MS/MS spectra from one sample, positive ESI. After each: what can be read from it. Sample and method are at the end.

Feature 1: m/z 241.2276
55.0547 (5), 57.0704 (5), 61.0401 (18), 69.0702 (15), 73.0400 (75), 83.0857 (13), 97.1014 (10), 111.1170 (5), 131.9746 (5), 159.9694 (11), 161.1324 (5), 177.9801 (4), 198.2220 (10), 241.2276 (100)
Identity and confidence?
C14H29N2O+; most likely C14H28N2O as [M+H]+. No structure assigned. Confidence 0.87. RT = 300 s.
Ranked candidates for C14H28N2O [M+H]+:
- 5,5-dipentyl-1,3-diazinan-2-one, CCCCCC1(CCCCC)CNC(=O)NC1 0.08
- 4-undecylimidazolidin-2-one, CCCCCCCCCCCC1CNC(=O)N1 0.08
- other 0.84
Fragment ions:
- 55.0547 C4H7+
- 57.0704 C4H9+
- 69.0702 C5H9+
- 73.0400 C2H5N2O+
- 83.0857 C6H11+
- 97.1014 C7H13+
- 111.1170 C8H15+
- 198.2220 C13H28N+ loss of HNCO
- 241.2276 C14H29N2O+ (precursor)

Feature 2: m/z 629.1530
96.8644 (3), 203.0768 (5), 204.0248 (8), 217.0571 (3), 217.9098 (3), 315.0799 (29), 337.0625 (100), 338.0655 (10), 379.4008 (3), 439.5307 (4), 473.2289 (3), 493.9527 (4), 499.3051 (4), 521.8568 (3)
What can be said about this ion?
Unassigned. RT = 254 s

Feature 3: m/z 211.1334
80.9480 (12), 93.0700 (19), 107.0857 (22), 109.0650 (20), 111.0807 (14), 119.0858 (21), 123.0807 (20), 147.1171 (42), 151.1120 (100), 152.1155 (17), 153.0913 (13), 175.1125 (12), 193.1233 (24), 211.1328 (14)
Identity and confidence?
Composition C12H19O3+; not identified further. Confidence 1.00. RT = 227 s.
Fragment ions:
- 93.0700 C7H9+
- 107.0857 C8H11+
- 109.0650 C7H9O+
- 111.0807 C7H11O+
- 119.0858 C9H11+ loss of C3H8O3
- 123.0807 C8H11O+ loss of C4H8O2
- 147.1171 C11H15+ loss of CH2O2 + H2O
- 151.1120 C10H15O+ loss of C2H4O2
- 153.0913 C9H13O2+ loss of C3H6O
- 175.1125 C12H15O+ loss of 2 H2O
- 193.1233 C12H17O2+ loss of H2O
- 211.1328 C12H19O3+ (precursor)

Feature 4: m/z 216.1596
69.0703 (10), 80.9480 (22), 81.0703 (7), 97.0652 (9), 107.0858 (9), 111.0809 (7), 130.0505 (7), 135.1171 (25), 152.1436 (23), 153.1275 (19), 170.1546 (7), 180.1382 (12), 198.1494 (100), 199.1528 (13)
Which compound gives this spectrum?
C11H22NO3+; most likely C11H21NO3 as [M+H]+. No structure assigned. Confidence 0.96. RT = 249 s.
Ranked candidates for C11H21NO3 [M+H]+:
- 11-amino-11-oxoundecanoic acid, NC(=O)CCCCCCCCCC(=O)O (in silico) 0.19
- 11-amino-2-oxoundecanoic acid, NCCCCCCCCCC(=O)C(=O)O 0.03
- other 0.78
Fragment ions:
- 69.0703 C5H9+
- 81.0703 C6H9+
- 97.0652 C6H9O+
- 107.0858 C8H11+
- 111.0809 C7H11O+
- 130.0505 C5H8NO3+ loss of C6H14
- 135.1171 C10H15+ loss of CH7NO3
- 152.1436 C10H18N+ loss of CH2O2 + H2O
- 153.1275 C10H17O+ loss of CH5NO2
- 170.1546 C10H20NO+ loss of CH2O2
- 180.1382 C11H18NO+ loss of 2 H2O
- 198.1494 C11H20NO2+ loss of H2O

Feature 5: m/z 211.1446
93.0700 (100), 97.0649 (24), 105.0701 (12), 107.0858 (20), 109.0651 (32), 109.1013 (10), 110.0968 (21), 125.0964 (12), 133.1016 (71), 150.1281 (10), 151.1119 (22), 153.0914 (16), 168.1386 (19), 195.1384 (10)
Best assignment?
Composition C11H19N2O2+; not identified further. Confidence 0.99. RT = 216 s.
Fragment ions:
- 93.0700 C7H9+
- 97.0649 C6H9O+
- 105.0701 C8H9+
- 107.0858 C8H11+
- 109.0651 C7H9O+
- 109.1013 C8H13+
- 110.0968 C7H12N+
- 125.0964 C8H13O+ loss of C3H6N2O
- 133.1016 C10H13+ loss of CH6N2O2
- 150.1281 C10H16N+ loss of CH3NO2
- 151.1119 C10H15O+ loss of CH4N2O
- 153.0914 C9H13O2+ loss of C2H6N2
- 168.1386 C10H18NO+ loss of HNCO

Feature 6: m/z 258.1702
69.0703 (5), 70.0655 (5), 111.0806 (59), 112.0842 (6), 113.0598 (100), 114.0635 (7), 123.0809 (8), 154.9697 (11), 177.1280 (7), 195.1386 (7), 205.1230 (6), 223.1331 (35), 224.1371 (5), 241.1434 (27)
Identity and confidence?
Composition C13H24NO4+; not identified further. Confidence 1.00. RT = 276 s.
Fragment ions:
- 69.0703 C5H9+
- 111.0806 C7H11O+
- 113.0598 C6H9O2+
- 123.0809 C8H11O+
- 177.1280 C12H17O+ loss of CH7NO3
- 195.1386 C12H19O2+ loss of CH5NO2
- 205.1230 C13H17O2+ loss of 2 H2O + NH3
- 223.1331 C13H19O3+ loss of H2O + NH3
- 241.1434 C13H21O4+ loss of NH3

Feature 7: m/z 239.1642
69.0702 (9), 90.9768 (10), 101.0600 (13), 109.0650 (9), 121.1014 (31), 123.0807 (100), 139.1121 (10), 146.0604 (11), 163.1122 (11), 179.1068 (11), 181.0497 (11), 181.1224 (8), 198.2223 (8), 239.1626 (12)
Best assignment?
C14H23O3+; most likely C14H22O3 as [M+H]+. No structure assigned. Confidence 0.90. RT = 282 s.
Fragment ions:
- 69.0702 C5H9+
- 101.0600 C5H9O2+
- 109.0650 C7H9O+
- 121.1014 C9H13+
- 123.0807 C8H11O+
- 139.1121 C9H15O+
- 163.1122 C11H15O+ loss of C3H8O2
- 179.1068 C11H15O2+ loss of C3H8O
- 181.1224 C11H17O2+ loss of C3H6O
- 239.1626 C14H23O3+ (precursor)

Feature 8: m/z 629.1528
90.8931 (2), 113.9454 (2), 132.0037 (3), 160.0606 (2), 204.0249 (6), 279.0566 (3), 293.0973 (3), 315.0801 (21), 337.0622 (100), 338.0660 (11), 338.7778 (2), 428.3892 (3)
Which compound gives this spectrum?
Unknown. RT = 233 s

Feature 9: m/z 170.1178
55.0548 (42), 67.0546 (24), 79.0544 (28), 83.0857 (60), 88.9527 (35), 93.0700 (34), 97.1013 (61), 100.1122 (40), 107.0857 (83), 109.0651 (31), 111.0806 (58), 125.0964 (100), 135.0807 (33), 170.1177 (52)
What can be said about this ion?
Composition C9H16NO2+; not identified further. Confidence 1.00. RT = 207 s.
Fragment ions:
- 55.0548 C4H7+
- 67.0546 C5H7+
- 79.0544 C6H7+ loss of C3H9NO2
- 83.0857 C6H11+ loss of C3H5NO2
- 93.0700 C7H9+ loss of C2H7NO2
- 97.1013 C7H13+ loss of C2H3NO2
- 100.1122 C6H14N+ loss of C3H2O2
- 107.0857 C8H11+ loss of CH5NO2
- 109.0651 C7H9O+ loss of C2H7NO
- 111.0806 C7H11O+ loss of C2H5NO
- 125.0964 C8H13O+ loss of CH3NO
- 135.0807 C9H11O+ loss of H2O + NH3
- 170.1177 C9H16NO2+ (precursor)

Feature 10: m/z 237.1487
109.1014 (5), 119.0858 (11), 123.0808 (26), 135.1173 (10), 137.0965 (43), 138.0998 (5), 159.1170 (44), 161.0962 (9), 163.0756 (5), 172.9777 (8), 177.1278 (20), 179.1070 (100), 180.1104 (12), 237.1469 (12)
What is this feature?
Composition C14H21O3+; not identified further. Confidence 1.00. RT = 285 s.
Fragment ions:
- 109.1014 C8H13+
- 119.0858 C9H11+
- 123.0808 C8H11O+
- 135.1173 C10H15+
- 137.0965 C9H13O+
- 159.1170 C12H15+ loss of C2H6O3
- 161.0962 C11H13O+ loss of C3H8O2
- 163.0756 C10H11O2+ loss of C4H10O
- 177.1278 C12H17O+ loss of C2H4O2
- 179.1070 C11H15O2+ loss of C3H6O
- 237.1469 C14H21O3+ (precursor)

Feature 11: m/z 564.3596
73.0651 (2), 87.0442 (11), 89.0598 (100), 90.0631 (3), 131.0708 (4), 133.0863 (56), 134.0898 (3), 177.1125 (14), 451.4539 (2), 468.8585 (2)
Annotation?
[M+NH4]+ of C24H50O13. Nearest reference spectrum dodecaethylene glycol, O(CCO)CCOCCOCCOCCOCCOCCOCCOCCOCCOCCOCCO; the fit is partial, so an isomer is as likely. RT = 208 s.
Fragment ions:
- 73.0651 C4H9O+
- 87.0442 C4H7O2+
- 89.0598 C4H9O2+
- 131.0708 C6H11O3+
- 133.0863 C6H13O3+
- 177.1125 C8H17O4+

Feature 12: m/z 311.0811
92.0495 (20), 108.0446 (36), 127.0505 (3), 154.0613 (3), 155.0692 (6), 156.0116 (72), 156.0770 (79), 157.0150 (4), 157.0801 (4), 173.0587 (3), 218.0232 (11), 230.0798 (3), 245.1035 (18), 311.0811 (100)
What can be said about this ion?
C12H14N4O4S, seen as [M+H]+. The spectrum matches Sulfadimethoxine, COc1cc(NS(=O)(=O)c2ccc(N)cc2)nc(OC)n1 (MSI level 2). Alternative with the same formula: Sulfadoxine (COc1ncnc(NS(=O)(=O)c2ccc(N)cc2)c1OC). RT = 266 s.
Fragment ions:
- 92.0495 C6H6N+
- 108.0446 C6H6NO+
- 127.0505 C5H7N2O2+
- 154.0613 C6H8N3O2+
- 156.0116 C6H6NO2S+
- 156.0770 C6H10N3O2+
- 218.0232 C6H8N3O4S+ loss of C6H7N
- 245.1035 C12H13N4O2+ loss of H2O2S
- 311.0811 C12H15N4O4S+ (precursor)

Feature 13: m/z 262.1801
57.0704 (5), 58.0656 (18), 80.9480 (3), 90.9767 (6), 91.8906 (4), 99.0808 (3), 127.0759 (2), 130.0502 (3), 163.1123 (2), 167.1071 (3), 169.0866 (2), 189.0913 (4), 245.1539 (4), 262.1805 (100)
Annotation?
Composition C16H24NO2+; not identified further. Confidence 0.99. RT = 235 s.
Fragment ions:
- 57.0704 C4H9+
- 58.0656 C3H8N+
- 99.0808 C6H11O+
- 127.0759 C7H11O2+
- 163.1123 C11H15O+ loss of C5H9NO
- 167.1071 C10H15O2+ loss of C6H9N
- 189.0913 C12H13O2+ loss of C4H11N
- 245.1539 C16H21O2+ loss of NH3
- 262.1805 C16H24NO2+ (precursor)

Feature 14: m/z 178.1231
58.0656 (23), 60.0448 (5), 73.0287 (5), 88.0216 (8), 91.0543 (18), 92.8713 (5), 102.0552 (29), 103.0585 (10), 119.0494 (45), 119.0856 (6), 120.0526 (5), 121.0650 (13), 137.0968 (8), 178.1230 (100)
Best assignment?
Composition C11H16NO+; not identified further. Confidence 0.99. RT = 278 s.
Ranked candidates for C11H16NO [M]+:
- (2-formylphenyl)methyl-trimethylazanium, C[N+](C)(C)Cc1ccccc1C=O 0.08
- [(E)-2-(4-hydroxyphenyl)ethenyl]-trimethylazanium, C[N+](C)(C)C=Cc1ccc(O)cc1 0.05
- other 0.87
Fragment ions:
- 58.0656 C3H8N+
- 60.0448 C2H6NO+
- 91.0543 C7H7+ loss of C4H9NO
- 119.0494 C8H7O+ loss of C3H9N
- 119.0856 C9H11+ loss of C2H5NO
- 121.0650 C8H9O+ loss of C3H7N
- 137.0968 C9H13O+ loss of C2H3N
- 178.1230 C11H16NO+ (precursor)

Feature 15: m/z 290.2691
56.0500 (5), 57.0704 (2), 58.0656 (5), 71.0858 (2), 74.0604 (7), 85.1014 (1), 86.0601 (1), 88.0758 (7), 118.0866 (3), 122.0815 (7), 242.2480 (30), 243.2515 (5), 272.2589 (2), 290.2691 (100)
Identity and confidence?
C16H36NO3+; most likely C16H35NO3 as [M+H]+. No structure assigned. Confidence 0.90. RT = 299 s.
Ranked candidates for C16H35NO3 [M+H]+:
- N,N-bis(2-hydroxyethyl)dodecan-1-amine oxide, CCCCCCCCCCCC[N+]([O-])(CCO)CCO 0.49
- other 0.51
Fragment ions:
- 56.0500 C3H6N+
- 57.0704 C4H9+
- 58.0656 C3H8N+
- 71.0858 C5H11+
- 74.0604 C3H8NO+
- 85.1014 C6H13+
- 86.0601 C4H8NO+
- 88.0758 C4H10NO+
- 118.0866 C5H12NO2+
- 122.0815 C4H12NO3+
- 242.2480 C15H32NO+ loss of CH4O2
- 272.2589 C16H34NO2+ loss of H2O
- 290.2691 C16H36NO3+ (precursor)

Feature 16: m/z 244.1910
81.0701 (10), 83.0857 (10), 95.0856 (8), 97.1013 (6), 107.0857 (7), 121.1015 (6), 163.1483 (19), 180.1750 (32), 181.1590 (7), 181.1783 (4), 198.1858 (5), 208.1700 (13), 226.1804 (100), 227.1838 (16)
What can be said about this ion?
C13H26NO3+; most likely C13H25NO3 as [M+H]+. No structure assigned. Confidence 0.98. RT = 286 s.
Ranked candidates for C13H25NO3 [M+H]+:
- 13-amino-13-oxotridecanoic acid, NC(=O)CCCCCCCCCCCC(=O)O (in silico) 0.21
- other 0.79
Fragment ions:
- 81.0701 C6H9+
- 83.0857 C6H11+
- 95.0856 C7H11+
- 97.1013 C7H13+
- 107.0857 C8H11+
- 121.1015 C9H13+
- 163.1483 C12H19+ loss of CH7NO3
- 180.1750 C12H22N+ loss of CH2O2 + H2O
- 181.1590 C12H21O+ loss of CH5NO2
- 198.1858 C12H24NO+ loss of CH2O2
- 208.1700 C13H22NO+ loss of 2 H2O
- 226.1804 C13H24NO2+ loss of H2O

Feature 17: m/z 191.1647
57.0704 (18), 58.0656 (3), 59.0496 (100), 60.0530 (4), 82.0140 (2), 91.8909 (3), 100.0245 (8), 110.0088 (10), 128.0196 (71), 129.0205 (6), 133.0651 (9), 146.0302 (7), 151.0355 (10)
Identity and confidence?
C10H23O3+; most likely C10H22O3 as [M+H]+. No structure assigned. Confidence 0.92. RT = 281 s.
Ranked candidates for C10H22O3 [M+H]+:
- 1-(1-butoxypropan-2-yloxy)propan-2-ol, CCCCOCC(C)OCC(C)O 0.27
- 2-(2-butoxypropoxy)propan-1-ol, CCCCOC(C)COC(C)CO 0.05
- 3-(3-butoxypropoxy)propan-1-ol, CCCCOCCCOCCCO (in silico) 0.03
- 1-(2-butoxypropoxy)propan-2-ol, CCCCOC(C)COCC(C)O 0.03
- other 0.62
Fragment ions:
- 57.0704 C4H9+
- 59.0496 C3H7O+

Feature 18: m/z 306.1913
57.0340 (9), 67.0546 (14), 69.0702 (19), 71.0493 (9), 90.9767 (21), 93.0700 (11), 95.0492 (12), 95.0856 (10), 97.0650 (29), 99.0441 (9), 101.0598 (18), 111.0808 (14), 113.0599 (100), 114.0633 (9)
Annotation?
C14H28NO6+; most likely C14H24O6 as [M+NH4]+. No structure assigned. Confidence 0.93. RT = 272 s.
Fragment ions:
- 57.0340 C3H5O+
- 67.0546 C5H7+
- 69.0702 C5H9+
- 71.0493 C4H7O+
- 93.0700 C7H9+
- 95.0492 C6H7O+
- 95.0856 C7H11+
- 97.0650 C6H9O+
- 99.0441 C5H7O2+
- 101.0598 C5H9O2+
- 111.0808 C7H11O+
- 113.0599 C6H9O2+

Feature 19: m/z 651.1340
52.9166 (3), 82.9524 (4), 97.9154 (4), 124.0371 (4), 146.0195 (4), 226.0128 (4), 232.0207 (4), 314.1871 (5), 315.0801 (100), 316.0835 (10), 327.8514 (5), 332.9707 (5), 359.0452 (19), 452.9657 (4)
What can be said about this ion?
No confident match or formula. RT = 255 s

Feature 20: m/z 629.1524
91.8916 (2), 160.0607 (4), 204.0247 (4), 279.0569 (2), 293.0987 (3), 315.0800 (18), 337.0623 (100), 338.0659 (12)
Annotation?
No annotation. RT = 212 s

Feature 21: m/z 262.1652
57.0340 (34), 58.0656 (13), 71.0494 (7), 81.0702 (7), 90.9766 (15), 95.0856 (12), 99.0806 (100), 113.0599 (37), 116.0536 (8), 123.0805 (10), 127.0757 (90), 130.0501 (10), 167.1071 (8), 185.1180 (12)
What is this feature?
C12H24NO5+; most likely C12H20O5 as [M+NH4]+. No structure assigned. Confidence 0.93. RT = 245 s.
Fragment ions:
- 57.0340 C3H5O+
- 71.0494 C4H7O+
- 81.0702 C6H9+
- 95.0856 C7H11+
- 99.0806 C6H11O+
- 113.0599 C6H9O2+
- 123.0805 C8H11O+
- 127.0757 C7H11O2+
- 167.1071 C10H15O2+ loss of C2H9NO3
- 185.1180 C10H17O3+ loss of C2H7NO2

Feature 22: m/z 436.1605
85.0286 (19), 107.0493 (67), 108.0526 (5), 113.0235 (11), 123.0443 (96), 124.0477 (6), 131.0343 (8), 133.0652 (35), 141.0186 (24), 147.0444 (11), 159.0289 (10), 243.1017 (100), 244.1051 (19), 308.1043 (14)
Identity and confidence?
C21H26NO9+; most likely C21H22O9 as [M+NH4]+. No structure assigned. Likely class: Isoflavonoids. Confidence 0.99. RT = 235 s.
Ranked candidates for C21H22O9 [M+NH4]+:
- Equol 7-O-glucuronide, O=C(O)C1OC(Oc2ccc3c(c2)OCC(c2ccc(O)cc2)C3)C(O)C(O)C1O 0.27
- Equol 4'-O-glucuronide, O=C(O)C1OC(Oc2ccc(C3COc4cc(O)ccc4C3)cc2)C(O)C(O)C1O 0.09
- other 0.64
Fragment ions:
- 85.0286 C4H5O2+
- 107.0493 C7H7O+
- 113.0235 C5H5O3+
- 123.0443 C7H7O2+
- 131.0343 C5H7O4+
- 133.0652 C9H9O+
- 141.0186 C6H5O4+
- 147.0444 C9H7O2+
- 159.0289 C6H7O5+
- 243.1017 C15H15O3+
- 308.1043 C19H16O4+•

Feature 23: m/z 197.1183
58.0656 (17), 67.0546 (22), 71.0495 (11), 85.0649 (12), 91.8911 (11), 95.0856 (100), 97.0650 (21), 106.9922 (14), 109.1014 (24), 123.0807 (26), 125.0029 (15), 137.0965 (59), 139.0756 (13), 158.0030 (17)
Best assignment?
Composition C11H17O3+; not identified further. Confidence 0.98. RT = 245 s.
Fragment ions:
- 67.0546 C5H7+
- 71.0495 C4H7O+
- 85.0649 C5H9O+
- 95.0856 C7H11+
- 97.0650 C6H9O+
- 109.1014 C8H13+ loss of C3H4O3
- 123.0807 C8H11O+ loss of C3H6O2
- 137.0965 C9H13O+ loss of C2H4O2
- 139.0756 C8H11O2+ loss of C3H6O

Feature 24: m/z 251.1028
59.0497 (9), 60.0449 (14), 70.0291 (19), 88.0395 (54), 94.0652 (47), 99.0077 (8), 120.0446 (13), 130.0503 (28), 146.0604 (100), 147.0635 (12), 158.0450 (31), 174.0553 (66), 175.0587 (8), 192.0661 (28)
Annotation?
Level 2: C12H14N2O4 | [M+H]+ | CC(=O)NC(CC(=O)c1ccccc1N)C(=O)O. RT = 213 s.
Fragment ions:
- 60.0449 C2H6NO+
- 70.0291 C3H4NO+
- 88.0395 C3H6NO2+
- 94.0652 C6H8N+ from *c1ccccc1N
- 99.0077 C4H3O3+
- 120.0446 C7H6NO+ from *C(=O)c1ccccc1N
- 130.0503 C5H8NO3+ from *CC(NC(C)=O)C(=O)O
- 146.0604 C9H8NO+
- 158.0450 C6H8NO4+ from *C(=O)CC(NC(C)=O)C(=O)O
- 174.0553 C10H8NO2+ loss of C2H7NO2
- 192.0661 C10H10NO3+ from *C(CC(=O)c1ccccc1N)C(=O)O

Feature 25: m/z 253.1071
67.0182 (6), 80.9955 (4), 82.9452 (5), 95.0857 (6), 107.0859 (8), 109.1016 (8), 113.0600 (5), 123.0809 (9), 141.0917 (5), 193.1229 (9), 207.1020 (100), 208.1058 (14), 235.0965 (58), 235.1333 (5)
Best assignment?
C13H17O5+; most likely C13H16O5 as [M+H]+. No structure assigned. Confidence 0.95. RT = 271 s.
Fragment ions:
- 67.0182 C4H3O+
- 95.0857 C7H11+
- 107.0859 C8H11+
- 109.1016 C8H13+
- 113.0600 C6H9O2+
- 123.0809 C8H11O+
- 141.0917 C8H13O2+
- 207.1020 C12H15O3+ loss of CH2O2
- 235.0965 C13H15O4+ loss of H2O

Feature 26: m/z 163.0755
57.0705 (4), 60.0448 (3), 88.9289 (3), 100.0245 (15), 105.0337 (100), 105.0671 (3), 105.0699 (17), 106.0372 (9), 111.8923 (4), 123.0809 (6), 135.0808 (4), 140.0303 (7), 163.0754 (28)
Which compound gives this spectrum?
Composition C10H11O2+; not identified further. Confidence 1.00. RT = 292 s.
Ranked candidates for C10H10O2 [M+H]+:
- Benzoylacetone, CC(=O)CC(=O)c1ccccc1 0.41
- Allyl benzoate, C=CCOC(=O)c1ccccc1 0.10
- other 0.49
Fragment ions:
- 105.0337 C7H5O+ loss of C3H6O
- 105.0699 C8H9+ loss of C2H2O2
- 163.0754 C10H11O2+ (precursor)

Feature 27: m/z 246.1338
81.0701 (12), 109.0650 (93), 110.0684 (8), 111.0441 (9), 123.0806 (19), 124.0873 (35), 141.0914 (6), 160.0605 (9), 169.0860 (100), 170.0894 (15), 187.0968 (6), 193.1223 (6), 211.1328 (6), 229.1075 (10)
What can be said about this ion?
C11H20NO5+; most likely C11H16O5 as [M+NH4]+. No structure assigned. Confidence 0.98. RT = 249 s.
Fragment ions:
- 81.0701 C6H9+
- 109.0650 C7H9O+
- 111.0441 C6H7O2+
- 123.0806 C8H11O+
- 141.0914 C8H13O2+
- 160.0605 C6H10NO4+ loss of C5H10O
- 169.0860 C9H13O3+ loss of C2H7NO2
- 187.0968 C9H15O4+ loss of C2H5NO
- 229.1075 C11H17O5+ loss of NH3

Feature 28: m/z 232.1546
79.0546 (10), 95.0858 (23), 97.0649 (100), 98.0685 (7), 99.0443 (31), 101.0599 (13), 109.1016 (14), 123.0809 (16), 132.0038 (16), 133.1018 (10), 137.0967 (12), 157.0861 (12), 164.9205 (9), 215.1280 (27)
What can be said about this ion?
C11H22NO4+; most likely C11H18O4 as [M+NH4]+. No structure assigned. Confidence 0.93. RT = 259 s.
Fragment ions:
- 79.0546 C6H7+
- 95.0858 C7H11+
- 97.0649 C6H9O+
- 99.0443 C5H7O2+
- 101.0599 C5H9O2+
- 109.1016 C8H13+
- 123.0809 C8H11O+
- 133.1018 C10H13+ loss of CH9NO4
- 137.0967 C9H13O+ loss of C2H9NO3
- 157.0861 C8H13O3+ loss of C3H9NO
- 215.1280 C11H19O4+ loss of NH3

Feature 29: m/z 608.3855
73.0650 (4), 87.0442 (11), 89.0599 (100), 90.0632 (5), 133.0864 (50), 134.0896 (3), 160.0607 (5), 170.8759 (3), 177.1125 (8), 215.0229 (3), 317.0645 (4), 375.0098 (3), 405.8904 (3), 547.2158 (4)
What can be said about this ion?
HO-PEG13-OH, OCCOCCOCCOCCOCCOCCOCCOCCOCCOCCOCCOCCOCCO; C26H54O14, [M+NH4]+. No standard was run. Confidence 0.94. RT = 211 s.
Ranked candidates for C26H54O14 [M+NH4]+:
- HO-PEG13-OH, OCCOCCOCCOCCOCCOCCOCCOCCOCCOCCOCCOCCOCCO 0.94
- other 0.06
Fragment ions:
- 87.0442 C4H7O2+
- 89.0599 C4H9O2+ from *CCOCCO
- 133.0864 C6H13O3+ from *CCOCCOCCO
- 160.0607 C6H10NO4+
- 177.1125 C8H17O4+ from *CCOCCOCCOCCO

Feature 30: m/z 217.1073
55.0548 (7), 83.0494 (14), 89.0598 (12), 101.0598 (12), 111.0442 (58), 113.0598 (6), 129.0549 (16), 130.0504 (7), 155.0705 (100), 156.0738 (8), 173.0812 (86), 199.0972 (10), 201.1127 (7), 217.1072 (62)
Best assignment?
Composition C10H17O5+; not identified further. Confidence 0.99. RT = 229 s.
Fragment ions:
- 55.0548 C4H7+
- 83.0494 C5H7O+
- 89.0598 C4H9O2+
- 101.0598 C5H9O2+
- 111.0442 C6H7O2+
- 113.0598 C6H9O2+
- 129.0549 C6H9O3+ loss of C4H8O2
- 155.0705 C8H11O3+ loss of C2H6O2
- 173.0812 C8H13O4+ loss of C2H4O
- 199.0972 C10H15O4+ loss of H2O
- 217.1072 C10H17O5+ (precursor)

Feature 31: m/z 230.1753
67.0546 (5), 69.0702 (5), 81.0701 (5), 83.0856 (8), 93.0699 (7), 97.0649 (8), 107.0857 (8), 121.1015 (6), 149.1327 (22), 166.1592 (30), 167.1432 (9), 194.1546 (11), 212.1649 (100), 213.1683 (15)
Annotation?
C12H24NO3+; most likely C12H23NO3 as [M+H]+. No structure assigned. Confidence 0.97. RT = 268 s.
Ranked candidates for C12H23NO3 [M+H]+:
- 12-amino-12-oxododecanoic acid, NC(=O)CCCCCCCCCCC(=O)O (in silico) 0.21
- other 0.79
Fragment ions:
- 67.0546 C5H7+
- 69.0702 C5H9+
- 81.0701 C6H9+
- 83.0856 C6H11+
- 93.0699 C7H9+
- 97.0649 C6H9O+
- 107.0857 C8H11+
- 121.1015 C9H13+
- 149.1327 C11H17+ loss of CH7NO3
- 166.1592 C11H20N+ loss of CH2O2 + H2O
- 167.1432 C11H19O+ loss of CH5NO2
- 194.1546 C12H20NO+ loss of 2 H2O
- 212.1649 C12H22NO2+ loss of H2O

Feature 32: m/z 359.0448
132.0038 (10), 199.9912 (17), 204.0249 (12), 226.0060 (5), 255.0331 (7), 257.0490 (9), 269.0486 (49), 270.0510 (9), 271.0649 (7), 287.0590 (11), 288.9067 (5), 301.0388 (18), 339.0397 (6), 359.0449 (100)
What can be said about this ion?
Unassigned. RT = 285 s

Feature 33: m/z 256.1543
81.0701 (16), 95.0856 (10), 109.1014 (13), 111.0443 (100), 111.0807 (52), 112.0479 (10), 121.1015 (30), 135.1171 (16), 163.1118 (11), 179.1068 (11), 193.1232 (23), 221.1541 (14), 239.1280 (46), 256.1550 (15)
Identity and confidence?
C13H22NO4+; most likely C13H18O4 as [M+NH4]+. No structure assigned. Confidence 0.84. RT = 265 s.
Fragment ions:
- 81.0701 C6H9+
- 95.0856 C7H11+
- 109.1014 C8H13+
- 111.0443 C6H7O2+
- 111.0807 C7H11O+
- 121.1015 C9H13+
- 135.1171 C10H15+
- 163.1118 C11H15O+ loss of C2H7NO3
- 179.1068 C11H15O2+ loss of C2H7NO2
- 193.1232 C12H17O2+ loss of CH5NO2
- 239.1280 C13H19O4+ loss of NH3
- 256.1550 C13H22NO4+ (precursor)

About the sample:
Species: Rattus norvegicus
Acquired on: Q Exactive
Sex: male
Project: Nicotine Feeding Response Metabolomics
